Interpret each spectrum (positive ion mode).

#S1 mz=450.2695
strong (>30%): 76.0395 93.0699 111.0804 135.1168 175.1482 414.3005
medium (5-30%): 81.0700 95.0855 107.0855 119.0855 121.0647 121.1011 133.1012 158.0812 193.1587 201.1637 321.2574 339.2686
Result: Composition C21H40NO9+; not identified further. Likely class: Carboxylic acids and derivatives. Retention time: 302 s.
Fragment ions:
  81.0700 C6H9+
  93.0699 C7H9+
  95.0855 C7H11+
  107.0855 C8H11+
  111.0804 C7H11O+
  119.0855 C9H11+
  121.0647 C8H9O+
  133.1012 C10H13+
  135.1168 C10H15+
  158.0812 C7H12NO3+
  175.1482 C13H19+
  193.1587 C13H21O+
  201.1637 C15H21+

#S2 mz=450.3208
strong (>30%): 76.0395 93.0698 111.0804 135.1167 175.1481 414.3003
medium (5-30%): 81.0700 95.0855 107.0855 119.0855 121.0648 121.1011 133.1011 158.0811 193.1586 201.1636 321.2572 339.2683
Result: Glycoursodeoxycholic acid, CC(CCC(=O)NCC(=O)O)C1CCC2C3C(O)CC4CC(O)CCC4(C)C3CCC12C or a close isomer (C26H43NO5, [M+H]+). Likely class: Steroids and steroid derivatives. Retention time: 303 s.
Fragment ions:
  76.0395 C2H6NO2+
  81.0700 C6H9+
  93.0698 C7H9+
  95.0855 C7H11+
  107.0855 C8H11+
  111.0804 C7H11O+
  119.0855 C9H11+
  121.0648 C8H9O+
  133.1011 C10H13+
  135.1167 C10H15+
  158.0811 C7H12NO3+
  175.1481 C13H19+
  193.1586 C13H21O+
  201.1636 C15H21+
  321.2572 C24H33+
  339.2683 C24H35O+
  414.3003 C26H40NO3+
Candidates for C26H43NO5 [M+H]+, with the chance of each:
  Glycoursodeoxycholic acid, CC(CCC(=O)NCC(=O)O)C1CCC2C3C(O)CC4CC(O)CCC4(C)C3CCC12C: 35%
  glycodeoxycholic acid, CC(CCC(=O)NCC(=O)O)C1CCC2C3CCC4CC(O)CCC4(C)C3CC(O)C12C: 10%
  Glycohyodeoxycholic acid, CC(CCC(=O)NCC(=O)O)C1CCC2C3CC(O)C4CC(O)CCC4(C)C3CCC12C: 5%
  something else: 50%

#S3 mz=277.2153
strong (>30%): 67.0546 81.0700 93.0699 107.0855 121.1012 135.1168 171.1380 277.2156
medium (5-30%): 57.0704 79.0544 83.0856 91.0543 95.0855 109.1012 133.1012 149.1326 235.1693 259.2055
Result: Composition C18H29O2+; not identified further. Retention time: 303 s.
Fragment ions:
  57.0704 C4H9+
  67.0546 C5H7+
  79.0544 C6H7+
  81.0700 C6H9+
  83.0856 C6H11+
  91.0543 C7H7+
  93.0699 C7H9+
  95.0855 C7H11+
  107.0855 C8H11+
  109.1012 C8H13+
  133.1012 C10H13+
  135.1168 C10H15+
  149.1326 C11H17+
  171.1380 C10H19O2+
  235.1693 C15H23O2+
  259.2055 C18H27O+
  277.2156 C18H29O2+ (precursor)

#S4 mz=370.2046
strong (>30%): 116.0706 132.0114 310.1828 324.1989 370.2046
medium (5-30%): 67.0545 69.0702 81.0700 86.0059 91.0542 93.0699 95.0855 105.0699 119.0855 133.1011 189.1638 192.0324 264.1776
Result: C19H32NO4S+; most likely C19H31NO4S as [M+H]+. No structure assigned. Likely class: Carboxylic acids and derivatives. Retention time: 303 s.
Fragment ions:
  67.0545 C5H7+
  69.0702 C5H9+
  81.0700 C6H9+
  86.0059 C3H4NS+
  91.0542 C7H7+
  93.0699 C7H9+
  95.0855 C7H11+
  105.0699 C8H9+
  116.0706 C5H10NO2+
  119.0855 C9H11+
  132.0114 C4H6NO2S+
  133.1011 C10H13+
  189.1638 C14H21+
  192.0324 C6H10NO4S+
  264.1776 C16H26NS+
  310.1828 C17H28NO2S+
  324.1989 C18H30NO2S+
  370.2046 C19H32NO4S+ (precursor)

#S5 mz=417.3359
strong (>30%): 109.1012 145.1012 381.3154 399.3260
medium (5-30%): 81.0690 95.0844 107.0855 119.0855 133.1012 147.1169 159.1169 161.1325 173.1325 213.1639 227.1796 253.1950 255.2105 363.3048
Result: Composition C27H45O3+; not identified further. Likely class: Steroids and steroid derivatives. Retention time: 304 s.
Fragment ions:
  81.0690 C6H9+
  107.0855 C8H11+
  109.1012 C8H13+
  119.0855 C9H11+
  133.1012 C10H13+
  145.1012 C11H13+
  147.1169 C11H15+
  159.1169 C12H15+
  161.1325 C12H17+
  173.1325 C13H17+
  213.1639 C16H21+
  227.1796 C17H23+
  255.2105 C19H27+
  363.3048 C27H39+
  381.3154 C27H41O+
  399.3260 C27H43O2+

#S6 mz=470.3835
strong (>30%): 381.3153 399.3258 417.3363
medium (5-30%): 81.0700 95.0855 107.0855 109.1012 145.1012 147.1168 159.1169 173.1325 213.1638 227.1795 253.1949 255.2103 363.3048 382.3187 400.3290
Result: C27H52NO5+; most likely C27H48O5 as [M+NH4]+. No structure assigned. Likely class: Steroids and steroid derivatives. Retention time: 304 s.
Fragment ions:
  81.0700 C6H9+
  95.0855 C7H11+
  107.0855 C8H11+
  109.1012 C8H13+
  145.1012 C11H13+
  147.1168 C11H15+
  159.1169 C12H15+
  173.1325 C13H17+
  213.1638 C16H21+
  227.1795 C17H23+
  253.1949 C19H25+
  255.2103 C19H27+
  381.3153 C27H41O+
  399.3258 C27H43O2+
  417.3363 C27H45O3+
Candidates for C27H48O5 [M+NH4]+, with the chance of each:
  5beta-Bufol, CC(CCCC(C)(O)CO)C1CCC2C3C(O)CC4CC(O)CCC4(C)C3CC(O)C12C: 14%
  5b-Cholestane-3a,7a,12a,24,25-pentol, CC(CCC(O)C(C)(C)O)C1CCC2C3C(O)CC4CC(O)CCC4(C)C3CC(O)C12C: 8%
  5b-Cholestane-3a,7a,12a,23R,25-pentol, CC(CC(O)CC(C)(C)O)C1CCC2C3C(O)CC4CC(O)CCC4(C)C3CC(O)C12C: 5%
  5beta-cholestane-3alpha,7alpha,12alpha,24,26-pentol, CC(CO)C(O)CCC(C)C1CCC2C3C(O)CC4CC(O)CCC4(C)C3CC(O)C12C: 4%
  something else: 69%

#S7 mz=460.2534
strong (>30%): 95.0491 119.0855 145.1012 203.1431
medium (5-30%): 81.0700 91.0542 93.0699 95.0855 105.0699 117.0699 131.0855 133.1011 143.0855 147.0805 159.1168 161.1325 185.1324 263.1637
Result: C22H38NO9+; most likely C22H34O9 as [M+NH4]+. No structure assigned. Retention time: 305 s.
Fragment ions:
  81.0700 C6H9+
  91.0542 C7H7+
  93.0699 C7H9+
  95.0491 C6H7O+
  95.0855 C7H11+
  105.0699 C8H9+
  117.0699 C9H9+
  119.0855 C9H11+
  131.0855 C10H11+
  133.1011 C10H13+
  143.0855 C11H11+
  145.1012 C11H13+
  147.0805 C10H11O+
  159.1168 C12H15+
  161.1325 C12H17+
  185.1324 C14H17+
  203.1431 C14H19O+
  263.1637 C16H23O3+

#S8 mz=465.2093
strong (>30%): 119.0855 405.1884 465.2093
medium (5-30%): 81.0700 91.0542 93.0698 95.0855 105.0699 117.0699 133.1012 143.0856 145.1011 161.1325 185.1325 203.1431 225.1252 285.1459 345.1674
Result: C22H34NaO9+; most likely C22H34O9 as [M+Na]+. No structure assigned. Retention time: 305 s.
Fragment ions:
  81.0700 C6H9+
  91.0542 C7H7+
  93.0698 C7H9+
  95.0855 C7H11+
  105.0699 C8H9+
  117.0699 C9H9+
  119.0855 C9H11+
  133.1012 C10H13+
  143.0856 C11H11+
  145.1011 C11H13+
  161.1325 C12H17+
  185.1325 C14H17+
  203.1431 C14H19O+
  225.1252 C14H18NaO+
  285.1459 C16H22NaO3+
  345.1674 C18H26NaO5+
  405.1884 C20H30NaO7+
  465.2093 C22H34NaO9+ (precursor)

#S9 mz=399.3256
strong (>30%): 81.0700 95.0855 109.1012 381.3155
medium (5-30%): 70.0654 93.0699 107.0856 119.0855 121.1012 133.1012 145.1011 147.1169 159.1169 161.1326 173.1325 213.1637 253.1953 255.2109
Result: Formula only (level 4): ion C27H43O2+; adduct uncertain. Possibly an in-source product of S5. Retention time: 305 s.
Fragment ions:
  81.0700 C6H9+
  93.0699 C7H9+
  95.0855 C7H11+
  107.0856 C8H11+
  109.1012 C8H13+
  119.0855 C9H11+
  133.1012 C10H13+
  145.1011 C11H13+
  147.1169 C11H15+
  159.1169 C12H15+
  161.1326 C12H17+
  173.1325 C13H17+
  213.1637 C16H21+
  253.1953 C19H25+
  255.2109 C19H27+
  381.3155 C27H41O+

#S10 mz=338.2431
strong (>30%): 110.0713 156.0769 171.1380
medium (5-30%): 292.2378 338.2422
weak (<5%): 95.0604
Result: Level 2: C18H31N3O3 | [M+H]+ | CCCCCCCCCCCC(=O)NC(Cc1c[nH]cn1)C(=O)O The isomer His-C12:0 fits about as well. Retention time: 306 s.
Fragment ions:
  95.0604 C5H7N2+
  110.0713 C5H8N3+
  156.0769 C6H10N3O2+
  292.2378 C17H30N3O+
  338.2422 C18H32N3O3+ (precursor)

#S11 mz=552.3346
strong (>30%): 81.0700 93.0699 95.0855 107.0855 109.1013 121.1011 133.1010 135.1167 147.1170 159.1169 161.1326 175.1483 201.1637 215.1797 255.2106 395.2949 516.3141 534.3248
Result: Composition C30H50NO6S+; not identified further. Retention time: 307 s.
Fragment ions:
  81.0700 C6H9+
  93.0699 C7H9+
  95.0855 C7H11+
  107.0855 C8H11+
  109.1013 C8H13+
  133.1010 C10H13+
  135.1167 C10H15+
  147.1170 C11H15+
  159.1169 C12H15+
  161.1326 C12H17+
  175.1483 C13H19+
  201.1637 C15H21+
  215.1797 C16H23+
  255.2106 C19H27+
  395.2949 C27H39O2+
  516.3141 C30H46NO4S+
  534.3248 C30H48NO5S+

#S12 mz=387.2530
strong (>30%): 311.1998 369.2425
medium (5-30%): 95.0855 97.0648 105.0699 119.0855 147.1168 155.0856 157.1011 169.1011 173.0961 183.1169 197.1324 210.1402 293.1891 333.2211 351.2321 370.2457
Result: Composition C24H35O4+; not identified further. Likely class: Steroids and steroid derivatives. Retention time: 308 s.
Fragment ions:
  95.0855 C7H11+
  97.0648 C6H9O+
  105.0699 C8H9+
  119.0855 C9H11+
  147.1168 C11H15+
  155.0856 C12H11+
  157.1011 C12H13+
  169.1011 C13H13+
  173.0961 C12H13O+
  183.1169 C14H15+
  197.1324 C15H17+
  293.1891 C21H25O+
  311.1998 C21H27O2+
  333.2211 C24H29O+
  351.2321 C24H31O2+
  369.2425 C24H33O3+
Candidates, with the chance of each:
  12alpha-hydroxy-3-oxochola-4,6-dien-24-oate, CC(CCC(=O)O)C1CCC2C3C=CC4=CC(=O)CCC4(C)C3CC(O)C12C as [M+H]+: 30%
  7alpha,12alpha-dihydroxy-3-oxochol-4-en-24-oate, CC(CCC(=O)O)C1CCC2C3C(O)CC4=CC(=O)CCC4(C)C3CC(O)C12C as [M+H-H2O]+: 5%
  something else: 65%

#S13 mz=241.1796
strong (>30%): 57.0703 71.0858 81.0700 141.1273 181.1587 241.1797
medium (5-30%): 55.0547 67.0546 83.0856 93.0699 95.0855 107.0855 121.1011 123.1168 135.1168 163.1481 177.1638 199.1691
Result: Composition C14H25O3+; not identified further. Retention time: 309 s.
Fragment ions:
  55.0547 C4H7+
  57.0703 C4H9+
  67.0546 C5H7+
  71.0858 C5H11+
  81.0700 C6H9+
  83.0856 C6H11+
  93.0699 C7H9+
  95.0855 C7H11+
  107.0855 C8H11+
  123.1168 C9H15+
  135.1168 C10H15+
  141.1273 C9H17O+
  163.1481 C12H19+
  177.1638 C13H21+
  181.1587 C12H21O+
  199.1691 C12H23O2+
  241.1797 C14H25O3+ (precursor)
Candidates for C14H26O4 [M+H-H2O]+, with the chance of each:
  CCCCCCCCC(=O)CCC(O)CC(=O)O (in silico): 9%
  6-hydroxy-4-oxotetradecanoic acid, CCCCCCCCC(O)CC(=O)CCC(=O)O: 4%
  something else: 87%

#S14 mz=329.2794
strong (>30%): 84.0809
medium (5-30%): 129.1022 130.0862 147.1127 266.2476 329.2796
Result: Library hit: Lauroyl Lysine; C18H36N2O3; [M+H]+; CCCCCCCCCCCC(=O)NCCCCC(N)C(=O)O. Alternative with the same formula: Lys-C12:0. Compound class: Carboxylic acids and derivatives. Retention time: 309 s.
Fragment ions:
  84.0809 C5H10N+
  129.1022 C6H13N2O+
  130.0862 C6H12NO2+
  147.1127 C6H15N2O2+
  266.2476 C17H32NO+
  329.2796 C18H37N2O3+ (precursor)

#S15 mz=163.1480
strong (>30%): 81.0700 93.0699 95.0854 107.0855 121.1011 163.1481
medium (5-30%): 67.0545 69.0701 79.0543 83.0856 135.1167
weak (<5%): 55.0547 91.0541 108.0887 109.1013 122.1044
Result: Composition C12H19+; not identified further. Possibly formed in the source. Retention time: 309 s.
Fragment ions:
  55.0547 C4H7+
  67.0545 C5H7+
  69.0701 C5H9+
  79.0543 C6H7+
  81.0700 C6H9+
  83.0856 C6H11+
  93.0699 C7H9+
  95.0854 C7H11+
  107.0855 C8H11+
  135.1167 C10H15+
  163.1481 C12H19+ (precursor)

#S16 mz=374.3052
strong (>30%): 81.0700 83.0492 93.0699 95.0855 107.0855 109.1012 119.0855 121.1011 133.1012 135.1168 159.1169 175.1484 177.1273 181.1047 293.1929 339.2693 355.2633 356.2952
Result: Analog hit: ChenoDeoxyCholic acid | CC(CCC(=O)O)C1CCC2C3C(O)CC4CC(O)CCC4(C)C3CCC12C | [M+H-H2O]+ | delta -0.9840 | +HN -O. That gives C24H40NO2+. Treat the relationship as a lead only. Retention time: 309 s.
Fragment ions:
  81.0700 C6H9+
  93.0699 C7H9+
  95.0855 C7H11+
  107.0855 C8H11+
  109.1012 C8H13+
  119.0855 C9H11+
  133.1012 C10H13+
  135.1168 C10H15+
  159.1169 C12H15+
  175.1484 C13H19+
  177.1273 C12H17O+
  339.2693 C24H35O+
  356.2952 C24H38NO+

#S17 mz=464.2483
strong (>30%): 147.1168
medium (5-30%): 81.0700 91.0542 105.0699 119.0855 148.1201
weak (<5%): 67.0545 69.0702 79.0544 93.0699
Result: C21H38NO10+; most likely C21H34O10 as [M+NH4]+. No structure assigned. Likely class: Carboxylic acids and derivatives. Retention time: 309 s.
Fragment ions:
  67.0545 C5H7+
  81.0700 C6H9+
  91.0542 C7H7+
  93.0699 C7H9+
  105.0699 C8H9+
  119.0855 C9H11+
  147.1168 C11H15+

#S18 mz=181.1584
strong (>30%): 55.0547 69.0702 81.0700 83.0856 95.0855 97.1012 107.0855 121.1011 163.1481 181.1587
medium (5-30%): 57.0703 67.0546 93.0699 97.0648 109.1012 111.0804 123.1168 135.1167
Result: Composition C12H21O+; not identified further. Retention time: 309 s.
Fragment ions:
  55.0547 C4H7+
  57.0703 C4H9+
  67.0546 C5H7+
  69.0702 C5H9+
  81.0700 C6H9+
  83.0856 C6H11+
  93.0699 C7H9+
  95.0855 C7H11+
  97.0648 C6H9O+
  97.1012 C7H13+
  107.0855 C8H11+
  109.1012 C8H13+
  111.0804 C7H11O+
  123.1168 C9H15+
  135.1167 C10H15+
  163.1481 C12H19+
  181.1587 C12H21O+ (precursor)

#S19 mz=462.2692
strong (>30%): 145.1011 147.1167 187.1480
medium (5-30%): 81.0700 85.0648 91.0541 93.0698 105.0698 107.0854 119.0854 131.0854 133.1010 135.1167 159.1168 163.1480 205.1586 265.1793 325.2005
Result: C22H40NO9+; most likely C22H36O9 as [M+NH4]+. No structure assigned. Likely class: Carboxylic acids and derivatives. Retention time: 311 s.
Fragment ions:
  81.0700 C6H9+
  85.0648 C5H9O+
  91.0541 C7H7+
  93.0698 C7H9+
  105.0698 C8H9+
  107.0854 C8H11+
  119.0854 C9H11+
  131.0854 C10H11+
  133.1010 C10H13+
  135.1167 C10H15+
  145.1011 C11H13+
  147.1167 C11H15+
  159.1168 C12H15+
  163.1480 C12H19+
  187.1480 C14H19+
  205.1586 C14H21O+
  265.1793 C16H25O3+
  325.2005 C18H29O5+

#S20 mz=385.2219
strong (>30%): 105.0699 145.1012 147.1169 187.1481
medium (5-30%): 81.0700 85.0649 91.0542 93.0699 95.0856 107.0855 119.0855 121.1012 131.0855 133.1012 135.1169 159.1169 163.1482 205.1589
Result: C20H33O7+; most likely C20H32O7 as [M+H]+. No structure assigned. Retention time: 312 s.
Fragment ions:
  81.0700 C6H9+
  85.0649 C5H9O+
  91.0542 C7H7+
  93.0699 C7H9+
  95.0856 C7H11+
  105.0699 C8H9+
  107.0855 C8H11+
  119.0855 C9H11+
  131.0855 C10H11+
  133.1012 C10H13+
  135.1169 C10H15+
  145.1012 C11H13+
  147.1169 C11H15+
  159.1169 C12H15+
  163.1482 C12H19+
  187.1481 C14H19+
  205.1589 C14H21O+

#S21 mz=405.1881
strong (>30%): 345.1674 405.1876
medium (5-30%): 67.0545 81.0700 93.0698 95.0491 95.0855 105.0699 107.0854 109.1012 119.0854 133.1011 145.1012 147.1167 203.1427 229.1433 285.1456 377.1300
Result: C20H30NaO7+; most likely C20H30O7 as [M+Na]+. No structure assigned. Retention time: 313 s.
Fragment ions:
  67.0545 C5H7+
  81.0700 C6H9+
  93.0698 C7H9+
  95.0491 C6H7O+
  95.0855 C7H11+
  105.0699 C8H9+
  107.0854 C8H11+
  109.1012 C8H13+
  119.0854 C9H11+
  133.1011 C10H13+
  145.1012 C11H13+
  147.1167 C11H15+
  203.1427 C14H19O+
  229.1433 C12H21O4+
  285.1456 C16H22NaO3+
  345.1674 C18H26NaO5+
  405.1876 C20H30NaO7+ (precursor)
Candidates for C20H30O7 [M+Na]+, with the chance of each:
  C=CCCCC(OC(C)=O)C1OCC(C(=C)C)C(OC(C)=O)C1OC(C)=O: 10%
  something else: 90%

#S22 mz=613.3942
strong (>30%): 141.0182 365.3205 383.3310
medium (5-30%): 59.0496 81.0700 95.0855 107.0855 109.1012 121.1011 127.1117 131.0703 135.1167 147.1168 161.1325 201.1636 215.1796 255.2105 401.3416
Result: C33H57O10+; most likely C33H56O10 as [M+H]+. No structure assigned. Likely class: Steroids and steroid derivatives. Retention time: 314 s.
Fragment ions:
  59.0496 C3H7O+
  81.0700 C6H9+
  95.0855 C7H11+
  107.0855 C8H11+
  109.1012 C8H13+
  127.1117 C8H15O+
  131.0703 C6H11O3+
  135.1167 C10H15+
  141.0182 C6H5O4+
  147.1168 C11H15+
  161.1325 C12H17+
  201.1636 C15H21+
  215.1796 C16H23+
  255.2105 C19H27+
  383.3310 C27H43O+
  401.3416 C27H45O2+

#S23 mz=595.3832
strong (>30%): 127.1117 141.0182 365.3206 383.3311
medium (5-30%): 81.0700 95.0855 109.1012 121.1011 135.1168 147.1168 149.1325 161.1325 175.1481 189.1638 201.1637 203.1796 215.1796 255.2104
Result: Composition C33H55O9+; not identified further. Likely class: Steroids and steroid derivatives. Retention time: 314 s.
Fragment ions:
  81.0700 C6H9+
  95.0855 C7H11+
  109.1012 C8H13+
  127.1117 C8H15O+
  135.1168 C10H15+
  141.0182 C6H5O4+
  147.1168 C11H15+
  149.1325 C11H17+
  161.1325 C12H17+
  175.1481 C13H19+
  189.1638 C14H21+
  201.1637 C15H21+
  203.1796 C15H23+
  215.1796 C16H23+
  255.2104 C19H27+
  365.3206 C27H41+
  383.3311 C27H43O+

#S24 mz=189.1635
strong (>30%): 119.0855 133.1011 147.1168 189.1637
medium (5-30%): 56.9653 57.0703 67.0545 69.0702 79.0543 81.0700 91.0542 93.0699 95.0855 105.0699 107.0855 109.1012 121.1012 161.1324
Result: Composition C14H21+; not identified further. Retention time: 314 s.
Fragment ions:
  57.0703 C4H9+
  67.0545 C5H7+
  69.0702 C5H9+
  79.0543 C6H7+
  81.0700 C6H9+
  91.0542 C7H7+
  93.0699 C7H9+
  95.0855 C7H11+
  105.0699 C8H9+
  107.0855 C8H11+
  109.1012 C8H13+
  119.0855 C9H11+
  133.1011 C10H13+
  147.1168 C11H15+
  161.1324 C12H17+
  189.1637 C14H21+ (precursor)

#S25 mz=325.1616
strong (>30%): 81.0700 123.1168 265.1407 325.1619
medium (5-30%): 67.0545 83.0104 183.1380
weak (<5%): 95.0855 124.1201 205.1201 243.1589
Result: C15H26NaO6+; most likely C15H26O6 as [M+Na]+. No structure assigned. Retention time: 315 s.
Fragment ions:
  67.0545 C5H7+
  81.0700 C6H9+
  83.0104 C2H4NaO2+
  123.1168 C9H15+
  183.1380 C11H19O2+
  243.1589 C13H23O4+
  265.1407 C13H22NaO4+
  325.1619 C15H26NaO6+ (precursor)
Candidates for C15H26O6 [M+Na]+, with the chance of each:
  (3,6-diacetyloxy-2,4-dimethylheptyl) acetate, CC(=O)OCC(C)C(OC(C)=O)C(C)CC(C)OC(C)=O: 5%
  [(3R,4S,6R)-4,6-diacetyloxy-7-methyloctan-3-yl] acetate, CCC(OC(C)=O)C(CC(OC(C)=O)C(C)C)OC(C)=O: 4%
  CCCCCC(OC(C)=O)C(CCOC(C)=O)OC(C)=O (in silico): 3%
  something else: 88%

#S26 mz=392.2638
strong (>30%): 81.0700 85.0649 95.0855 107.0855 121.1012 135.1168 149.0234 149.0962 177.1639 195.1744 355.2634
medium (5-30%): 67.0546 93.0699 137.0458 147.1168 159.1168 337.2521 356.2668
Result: C19H38NO7+; most likely C19H34O7 as [M+NH4]+. No structure assigned. Retention time: 316 s.
Fragment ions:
  67.0546 C5H7+
  81.0700 C6H9+
  85.0649 C5H9O+
  93.0699 C7H9+
  95.0855 C7H11+
  107.0855 C8H11+
  135.1168 C10H15+
  147.1168 C11H15+
  149.0234 C8H5O3+
  149.0962 C10H13O+
  159.1168 C12H15+
  177.1639 C13H21+
  195.1744 C13H23O+

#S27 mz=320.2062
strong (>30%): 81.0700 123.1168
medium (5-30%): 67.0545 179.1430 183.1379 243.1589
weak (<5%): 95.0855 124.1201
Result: Composition C15H30NO6+; not identified further. Retention time: 316 s.
Fragment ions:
  67.0545 C5H7+
  81.0700 C6H9+
  123.1168 C9H15+
  179.1430 C12H19O+
  183.1379 C11H19O2+
  243.1589 C13H23O4+

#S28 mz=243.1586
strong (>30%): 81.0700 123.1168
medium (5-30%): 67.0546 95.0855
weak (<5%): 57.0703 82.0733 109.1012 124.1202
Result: C13H23O4+; most likely C13H22O4 as [M+H]+. No structure assigned. Retention time: 317 s.
Fragment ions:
  67.0546 C5H7+
  81.0700 C6H9+
  95.0855 C7H11+
  123.1168 C9H15+

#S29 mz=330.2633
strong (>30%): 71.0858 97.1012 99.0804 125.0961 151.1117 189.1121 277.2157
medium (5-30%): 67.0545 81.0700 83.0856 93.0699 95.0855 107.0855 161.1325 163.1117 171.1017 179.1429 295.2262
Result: Composition C18H36NO4+; not identified further. Likely class: Fatty Acyls. Retention time: 319 s.
Fragment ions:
  67.0545 C5H7+
  71.0858 C5H11+
  81.0700 C6H9+
  83.0856 C6H11+
  93.0699 C7H9+
  95.0855 C7H11+
  97.1012 C7H13+
  99.0804 C6H11O+
  107.0855 C8H11+
  125.0961 C8H13O+
  151.1117 C10H15O+
  161.1325 C12H17+
  163.1117 C11H15O+
  171.1017 C9H15O3+
  179.1429 C12H19O+
  189.1121 C9H17O4+
  277.2157 C18H29O2+
  295.2262 C18H31O3+

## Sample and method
Source: Homo sapiens
MS platform: Q Exactive
Study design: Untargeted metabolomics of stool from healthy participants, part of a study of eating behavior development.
Run details: extract: ethanol-water (9:1); method: C18 RP-UHPLC, Q Exactive, positive mode; clinical group: healthy; material: stool
Title: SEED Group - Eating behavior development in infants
